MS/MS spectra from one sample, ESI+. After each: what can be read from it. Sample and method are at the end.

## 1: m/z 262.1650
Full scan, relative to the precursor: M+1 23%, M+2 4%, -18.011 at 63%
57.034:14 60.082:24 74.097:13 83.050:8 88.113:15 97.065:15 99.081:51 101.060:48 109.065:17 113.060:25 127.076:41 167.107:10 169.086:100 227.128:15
The ion is C12H24NO5+. tR 417 s. Energy setting: 30.
Peaks:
- 57.034: C3H5O+
- 83.050: C5H7O+
- 97.065: C6H9O+
- 99.081: C6H11O+
- 101.060: C5H9O2+
- 109.065: C7H9O+
- 113.060: C6H9O2+
- 127.076: C7H11O2+
- 167.107: C10H15O2+ (C2H9NO3 lost)
- 169.086: C9H13O3+ (C3H11NO2 lost)
- 227.128: C12H19O4+ (H2O + NH3 lost)

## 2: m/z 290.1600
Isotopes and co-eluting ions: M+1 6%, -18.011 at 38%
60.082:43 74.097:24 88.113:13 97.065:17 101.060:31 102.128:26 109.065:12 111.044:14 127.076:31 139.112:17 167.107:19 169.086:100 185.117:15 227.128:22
The ion is C13H24NO6+. tR 419 s. Energy setting: 30.
Peaks:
- 97.065: C6H9O+
- 101.060: C5H9O2+
- 109.065: C7H9O+
- 111.044: C6H7O2+
- 127.076: C7H11O2+
- 139.112: C9H15O+
- 167.107: C10H15O2+
- 169.086: C9H13O3+
- 185.117: C10H17O3+
- 227.128: C12H19O4+ (CH5NO2 lost)

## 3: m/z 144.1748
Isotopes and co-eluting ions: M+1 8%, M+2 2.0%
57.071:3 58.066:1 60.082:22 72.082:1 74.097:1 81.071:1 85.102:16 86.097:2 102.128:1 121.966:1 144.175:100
Ion C9H22N+, likely [M+H]+ of C9H21N; structure open. Class: Organonitrogen compounds. tR 422 s. Energy setting: 30.
Peaks:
- 57.071: C4H9+ (C5H13N lost)
- 60.082: C3H10N+ (C6H12 lost)
- 72.082: C4H10N+ (C5H12 lost)
- 85.102: C6H13+ (C3H9N lost)
- 86.097: C5H12N+ (C4H10 lost)
- 102.128: C6H16N+ (C3H6 lost)
- 144.175: precursor

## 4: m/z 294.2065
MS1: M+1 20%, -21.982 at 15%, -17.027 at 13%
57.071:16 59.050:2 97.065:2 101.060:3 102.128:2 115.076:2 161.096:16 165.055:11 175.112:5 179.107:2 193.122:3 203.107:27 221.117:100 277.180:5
The ion is C17H28NO3+. Class: Benzene and substituted derivatives. tR 422 s. Energy setting: 30.
Peaks:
- 57.071: C4H9+
- 161.096: C11H13O+
- 165.055: C9H9O3+
- 175.112: C12H15O+
- 221.117: C13H17O3+ (C4H11N lost)
- 277.180: C17H25O3+ (NH3 lost)

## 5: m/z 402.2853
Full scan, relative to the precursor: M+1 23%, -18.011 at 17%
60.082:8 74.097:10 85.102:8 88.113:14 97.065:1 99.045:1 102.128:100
Tentative composition C21H40NO6+. tR 422 s. Energy setting: 30.
Peaks:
- 60.082: C3H10N+
- 74.097: C4H12N+
- 85.102: C6H13+
- 88.113: C5H14N+
- 102.128: C6H16N+

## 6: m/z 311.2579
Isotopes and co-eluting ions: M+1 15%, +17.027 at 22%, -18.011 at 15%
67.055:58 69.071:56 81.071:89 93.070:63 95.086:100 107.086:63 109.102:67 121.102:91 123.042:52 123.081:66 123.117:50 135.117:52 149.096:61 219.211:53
The ion is C19H35O3+. tR 423 s. Energy setting: 30.
Ranked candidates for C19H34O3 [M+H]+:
- S-Methoprene, COC(C)(C)CCCC(C)C=CC=C(C)CC(=O)OC(C)C 7%
- other 93%
Peaks:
- 67.055: C5H7+
- 69.071: C5H9+
- 81.071: C6H9+
- 93.070: C7H9+
- 95.086: C7H11+
- 107.086: C8H11+
- 109.102: C8H13+
- 121.102: C9H13+
- 123.081: C8H11O+
- 123.117: C9H15+
- 135.117: C10H15+
- 149.096: C10H13O+
- 219.211: C16H27+ (C3H8O3 lost)

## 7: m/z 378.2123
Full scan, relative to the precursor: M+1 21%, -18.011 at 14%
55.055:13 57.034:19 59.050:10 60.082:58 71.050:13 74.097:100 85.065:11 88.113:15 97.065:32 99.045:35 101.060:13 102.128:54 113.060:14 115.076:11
The ion is C17H32NO8+. tR 424 s. Energy setting: 30.
Peaks:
- 55.055: C4H7+
- 57.034: C3H5O+
- 59.050: C3H7O+
- 71.050: C4H7O+
- 85.065: C5H9O+
- 97.065: C6H9O+
- 99.045: C5H7O2+
- 101.060: C5H9O2+
- 113.060: C6H9O2+
- 115.076: C6H11O2+

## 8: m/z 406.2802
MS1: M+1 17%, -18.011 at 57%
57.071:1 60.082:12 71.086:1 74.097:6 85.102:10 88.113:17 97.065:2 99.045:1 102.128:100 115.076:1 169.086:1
Tentative composition C20H40NO7+. Another ion of the same compound would help confirm this. tR 424 s. Energy setting: 30.
Peaks:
- 60.082: C3H10N+
- 74.097: C4H12N+
- 85.102: C6H13+
- 88.113: C5H14N+
- 102.128: C6H16N+

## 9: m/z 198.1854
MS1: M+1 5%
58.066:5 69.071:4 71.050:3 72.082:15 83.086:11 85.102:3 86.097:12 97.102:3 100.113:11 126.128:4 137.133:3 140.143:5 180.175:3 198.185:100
Ion C12H24NO+, likely [M+H]+ of C12H23NO; structure open. tR 424 s. Energy setting: 30.
Peaks:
- 58.066: C3H8N+
- 69.071: C5H9+
- 71.050: C4H7O+
- 72.082: C4H10N+
- 83.086: C6H11+
- 85.102: C6H13+
- 86.097: C5H12N+
- 97.102: C7H13+
- 100.113: C6H14N+ (C6H10O lost)
- 126.128: C8H16N+ (C4H8O lost)
- 137.133: C10H17+ (C2H7NO lost)
- 140.143: C9H18N+ (C3H6O lost)
- 180.175: C12H22N+ (H2O lost)
- 198.185: precursor

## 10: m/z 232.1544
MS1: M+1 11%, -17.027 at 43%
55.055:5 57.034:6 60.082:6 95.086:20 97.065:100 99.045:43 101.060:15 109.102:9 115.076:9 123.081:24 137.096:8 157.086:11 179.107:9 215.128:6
The ion is C11H22NO4+. tR 425 s. Energy setting: 30.
Peaks:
- 55.055: C4H7+
- 57.034: C3H5O+
- 95.086: C7H11+
- 97.065: C6H9O+
- 99.045: C5H7O2+
- 101.060: C5H9O2+
- 109.102: C8H13+
- 115.076: C6H11O2+
- 123.081: C8H11O+
- 137.096: C9H13O+ (C2H9NO3 lost)
- 157.086: C8H13O3+ (C3H9NO lost)
- 179.107: C11H15O2+ (2 H2O + NH3 lost)
- 215.128: C11H19O4+ (NH3 lost)

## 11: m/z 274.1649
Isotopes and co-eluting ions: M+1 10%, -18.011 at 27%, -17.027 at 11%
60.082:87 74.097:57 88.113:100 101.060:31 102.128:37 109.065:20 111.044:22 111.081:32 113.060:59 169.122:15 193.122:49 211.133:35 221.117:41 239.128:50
The ion is C13H24NO5+. tR 425 s. Energy setting: 30.
Peaks:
- 101.060: C5H9O2+
- 109.065: C7H9O+
- 111.044: C6H7O2+
- 111.081: C7H11O+
- 113.060: C6H9O2+
- 169.122: C10H17O2+
- 193.122: C12H17O2+ (CH7NO3 lost)
- 211.133: C12H19O3+ (CH5NO2 lost)
- 221.117: C13H17O3+ (2 H2O + NH3 lost)
- 239.128: C13H19O4+ (H2O + NH3 lost)

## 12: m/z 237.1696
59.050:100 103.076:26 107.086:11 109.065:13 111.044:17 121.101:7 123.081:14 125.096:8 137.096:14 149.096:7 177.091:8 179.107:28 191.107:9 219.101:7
Ion C11H25O5+, likely [M+H]+ of C11H24O5; structure open. Class: Organooxygen compounds. tR 425 s. Energy setting: 30.
Peaks:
- 59.050: C3H7O+
- 103.076: C5H11O2+
- 107.086: C8H11+
- 109.065: C7H9O+
- 111.044: C6H7O2+
- 121.101: C9H13+
- 123.081: C8H11O+
- 125.096: C8H13O+
- 137.096: C9H13O+
- 149.096: C10H13O+ (CH12O4 lost)

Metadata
Organism or sample type: Homo sapiens
Instrument: Thermo Q Exactive Orbitrap
Study design: Untargeted lipidomics of MiaPaCa-2 pancreatic cancer cells compared between control and cystine limitation stress adapted (CLSA) cells. The study asks how chronic cystine limitation reprograms lipid metabolism.
Strain: MiaPaCa-2
Material: pancreatic cancer cells
Extract: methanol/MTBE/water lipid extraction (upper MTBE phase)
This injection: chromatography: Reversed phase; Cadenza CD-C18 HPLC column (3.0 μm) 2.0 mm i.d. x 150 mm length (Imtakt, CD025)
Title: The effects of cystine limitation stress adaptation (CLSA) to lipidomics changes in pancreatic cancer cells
